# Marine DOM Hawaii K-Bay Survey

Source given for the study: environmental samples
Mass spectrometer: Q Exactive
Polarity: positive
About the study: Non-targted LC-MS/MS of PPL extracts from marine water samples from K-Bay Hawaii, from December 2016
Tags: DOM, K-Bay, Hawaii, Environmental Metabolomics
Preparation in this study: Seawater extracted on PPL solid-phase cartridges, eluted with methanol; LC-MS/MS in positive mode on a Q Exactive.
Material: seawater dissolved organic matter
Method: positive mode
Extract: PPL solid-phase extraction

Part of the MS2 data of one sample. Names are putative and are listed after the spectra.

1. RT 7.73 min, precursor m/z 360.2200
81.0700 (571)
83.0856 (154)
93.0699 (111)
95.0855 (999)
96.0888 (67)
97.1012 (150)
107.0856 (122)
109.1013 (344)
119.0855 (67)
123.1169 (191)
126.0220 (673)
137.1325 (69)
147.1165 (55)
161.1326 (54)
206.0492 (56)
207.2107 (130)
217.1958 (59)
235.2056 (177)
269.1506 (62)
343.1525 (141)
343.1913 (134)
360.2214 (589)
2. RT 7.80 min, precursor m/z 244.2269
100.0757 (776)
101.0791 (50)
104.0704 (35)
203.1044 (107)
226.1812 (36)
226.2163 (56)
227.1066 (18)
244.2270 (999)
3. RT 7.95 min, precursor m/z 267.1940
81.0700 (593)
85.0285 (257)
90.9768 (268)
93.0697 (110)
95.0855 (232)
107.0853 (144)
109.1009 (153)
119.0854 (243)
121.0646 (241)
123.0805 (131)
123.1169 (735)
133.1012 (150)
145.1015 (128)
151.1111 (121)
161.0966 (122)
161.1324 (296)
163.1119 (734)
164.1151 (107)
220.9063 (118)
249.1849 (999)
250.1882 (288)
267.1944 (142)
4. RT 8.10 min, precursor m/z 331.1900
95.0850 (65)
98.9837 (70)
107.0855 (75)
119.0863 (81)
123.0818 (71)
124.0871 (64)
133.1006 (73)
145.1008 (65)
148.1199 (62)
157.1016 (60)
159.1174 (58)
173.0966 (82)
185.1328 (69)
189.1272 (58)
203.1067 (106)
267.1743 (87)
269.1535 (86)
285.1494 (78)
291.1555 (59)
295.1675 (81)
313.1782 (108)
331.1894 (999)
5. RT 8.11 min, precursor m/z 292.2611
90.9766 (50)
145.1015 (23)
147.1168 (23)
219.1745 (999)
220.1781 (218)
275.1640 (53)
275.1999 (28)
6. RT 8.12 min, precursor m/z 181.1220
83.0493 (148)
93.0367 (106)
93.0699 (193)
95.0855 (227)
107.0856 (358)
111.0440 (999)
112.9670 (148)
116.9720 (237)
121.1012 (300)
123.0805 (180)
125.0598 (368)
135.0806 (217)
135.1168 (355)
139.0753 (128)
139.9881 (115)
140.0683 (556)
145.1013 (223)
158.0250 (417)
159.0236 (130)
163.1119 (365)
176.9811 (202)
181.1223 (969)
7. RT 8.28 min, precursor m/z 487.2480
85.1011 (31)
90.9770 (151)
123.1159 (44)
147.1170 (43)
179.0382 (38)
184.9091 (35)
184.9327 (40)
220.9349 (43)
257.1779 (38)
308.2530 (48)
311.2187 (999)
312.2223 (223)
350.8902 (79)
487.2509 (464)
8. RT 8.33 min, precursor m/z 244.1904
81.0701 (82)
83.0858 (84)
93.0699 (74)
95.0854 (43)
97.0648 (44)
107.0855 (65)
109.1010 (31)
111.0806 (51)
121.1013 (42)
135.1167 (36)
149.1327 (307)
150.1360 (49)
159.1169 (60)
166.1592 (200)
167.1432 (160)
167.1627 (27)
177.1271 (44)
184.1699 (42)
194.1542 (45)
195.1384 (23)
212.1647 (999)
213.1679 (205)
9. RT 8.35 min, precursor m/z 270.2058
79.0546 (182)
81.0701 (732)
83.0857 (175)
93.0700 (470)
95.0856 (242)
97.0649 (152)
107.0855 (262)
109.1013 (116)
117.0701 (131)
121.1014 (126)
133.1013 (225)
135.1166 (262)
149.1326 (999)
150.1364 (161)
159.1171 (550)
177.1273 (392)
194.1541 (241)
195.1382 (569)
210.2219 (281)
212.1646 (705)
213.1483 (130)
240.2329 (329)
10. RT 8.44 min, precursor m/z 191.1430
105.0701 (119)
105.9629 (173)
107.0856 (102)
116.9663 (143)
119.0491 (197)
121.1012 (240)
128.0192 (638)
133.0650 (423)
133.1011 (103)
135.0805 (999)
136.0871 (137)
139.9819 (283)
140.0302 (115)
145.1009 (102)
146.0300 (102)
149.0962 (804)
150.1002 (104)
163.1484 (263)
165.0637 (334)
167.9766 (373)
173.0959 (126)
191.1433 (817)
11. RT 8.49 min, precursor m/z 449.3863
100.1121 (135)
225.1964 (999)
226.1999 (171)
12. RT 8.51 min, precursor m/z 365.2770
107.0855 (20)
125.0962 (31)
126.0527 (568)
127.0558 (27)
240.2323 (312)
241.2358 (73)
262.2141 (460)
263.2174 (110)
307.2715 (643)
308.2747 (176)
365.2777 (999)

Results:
1 (360.2200): Composition C18H34NO4S+; not identified further. Class: Fatty Acyls.
Peaks:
360.2214 C18H34NO4S+ (precursor)
235.2056 C16H27O+
217.1958 C16H25+
207.2107 C15H27+
206.0492 C7H12NO4S+
161.1326 C12H17+
147.1165 C11H15+
137.1325 C10H17+
126.0220 C2H8NO3S+
123.1169 C9H15+
119.0855 C9H11+
109.1013 C8H13+
107.0856 C8H11+
97.1012 C7H13+
95.0855 C7H11+
93.0699 C7H9+
83.0856 C6H11+
81.0700 C6H9+
2 (244.2269): Likely formula C14H29NO2 ([M+H]+, ion C14H30NO2+).
Peaks:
244.2270 C14H30NO2+ (precursor)
226.2163 C14H28NO+ (loss of H2O)
104.0704 C4H10NO2+
100.0757 C5H10NO+
3 (267.1940): Ion formula probably C16H27O3+.
Peaks:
267.1944 C16H27O3+ (precursor)
249.1849 C16H25O2+ (loss of H2O)
163.1119 C11H15O+
161.1324 C12H17+
151.1111 C10H15O+
145.1015 C11H13+
133.1012 C10H13+
123.1169 C9H15+
123.0805 C8H11O+
121.0646 C8H9O+
119.0854 C9H11+
109.1009 C8H13+
107.0853 C8H11+
95.0855 C7H11+
93.0697 C7H9+
85.0285 C4H5O2+
81.0700 C6H9+
4 (331.1900): Composition C20H27O4+; not identified further. Confidence 0.99.
Peaks:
331.1894 C20H27O4+ (precursor)
313.1782 C20H25O3+ (loss of H2O)
295.1675 C20H23O2+ (loss of 2 H2O)
285.1494 C18H21O3+ (loss of C2H6O)
269.1535 C18H21O2+ (loss of C2H6O2)
267.1743 C19H23O+ (loss of CH2O2 + H2O)
203.1067 C13H15O2+
189.1272 C13H17O+
185.1328 C14H17+
173.0966 C12H13O+
159.1174 C12H15+
157.1016 C12H13+
145.1008 C11H13+
133.1006 C10H13+
119.0863 C9H11+
107.0855 C8H11+
95.0850 C7H11+
5 (292.2611): Composition C19H34NO+; not identified further.
Peaks:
219.1745 C15H23O+ (loss of C4H11N)
6 (181.1220): Composition C11H17O2+; not identified further. Confidence 1.00.
Peaks:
181.1223 C11H17O2+ (precursor)
163.1119 C11H15O+ (loss of H2O)
145.1013 C11H13+ (loss of 2 H2O)
139.0753 C8H11O2+ (loss of C3H6)
135.1168 C10H15+ (loss of CH2O2)
135.0806 C9H11O+ (loss of C2H6O)
125.0598 C7H9O2+ (loss of C4H8)
123.0805 C8H11O+ (loss of C3H6O)
121.1012 C9H13+ (loss of C2H4O2)
111.0440 C6H7O2+ (loss of C5H10)
107.0856 C8H11+ (loss of C3H6O2)
95.0855 C7H11+ (loss of C4H6O2)
93.0699 C7H9+ (loss of C4H8O2)
83.0493 C5H7O+ (loss of C6H10O)
7 (487.2480): No annotation.
8 (244.1904): Likely formula C13H25NO3 ([M+H]+, ion C13H26NO3+). Class: Fatty Acyls. Confidence 0.99.
Peaks:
212.1647 C12H22NO2+ (loss of CH4O)
194.1542 C12H20NO+ (loss of CH6O2)
184.1699 C11H22NO+ (loss of C2H4O2)
177.1271 C12H17O+ (loss of CH9NO2)
167.1432 C11H19O+ (loss of C2H7NO2)
166.1592 C11H20N+ (loss of C2H6O3)
159.1169 C12H15+ (loss of CH11NO3)
149.1327 C11H17+ (loss of C2H9NO3)
121.1013 C9H13+
111.0806 C7H11O+
107.0855 C8H11+
97.0648 C6H9O+
95.0854 C7H11+
93.0699 C7H9+
83.0858 C6H11+
81.0701 C6H9+
9 (270.2058): Composition C15H28NO3+; not identified further.
Peaks:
213.1483 C12H21O3+ (loss of C3H7N)
212.1646 C12H22NO2+ (loss of C3H6O)
195.1382 C12H19O2+ (loss of C3H9NO)
194.1541 C12H20NO+ (loss of C3H8O2)
177.1273 C12H17O+ (loss of C3H11NO2)
159.1171 C12H15+
149.1326 C11H17+
135.1166 C10H15+
133.1013 C10H13+
121.1014 C9H13+
117.0701 C9H9+
109.1013 C8H13+
107.0855 C8H11+
97.0649 C6H9O+
95.0856 C7H11+
93.0700 C7H9+
83.0857 C6H11+
81.0701 C6H9+
79.0546 C6H7+
10 (191.1430): Composition C13H19O+; not identified further. Confidence 0.98.
Peaks:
191.1433 C13H19O+ (precursor)
163.1484 C12H19+ (loss of CO)
149.0962 C10H13O+ (loss of C3H6)
145.1009 C11H13+ (loss of C2H6O)
135.0805 C9H11O+ (loss of C4H8)
133.1011 C10H13+ (loss of C3H6O)
133.0650 C9H9O+ (loss of C4H10)
121.1012 C9H13+ (loss of C4H6O)
119.0491 C8H7O+ (loss of C5H12)
107.0856 C8H11+ (loss of C5H8O)
105.0701 C8H9+ (loss of C5H10O)
11 (449.3863): Composition C26H49N4O2+; not identified further.
Peaks:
225.1964 C13H25N2O+
100.1121 C6H14N+
12 (365.2770): Lauramidopropyl betaine, CCCCCCCCCCCC(=O)NCCC[N+](C)(C)CC(=O)[O-] or a close isomer (C19H38N2O3, [M+Na]+).
Peaks:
365.2777 C19H38N2NaO3+ (precursor)
307.2715 C17H36N2NaO+ (loss of C2H2O2)
262.2141 C15H29NNaO+
240.2323 C15H30NO+
126.0527 C4H9NNaO2+
125.0962 C8H13O+
Ranked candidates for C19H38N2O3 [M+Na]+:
Lauramidopropyl betaine, CCCCCCCCCCCC(=O)NCCC[N+](C)(C)CC(=O)[O-], p=92%
other, p=8%
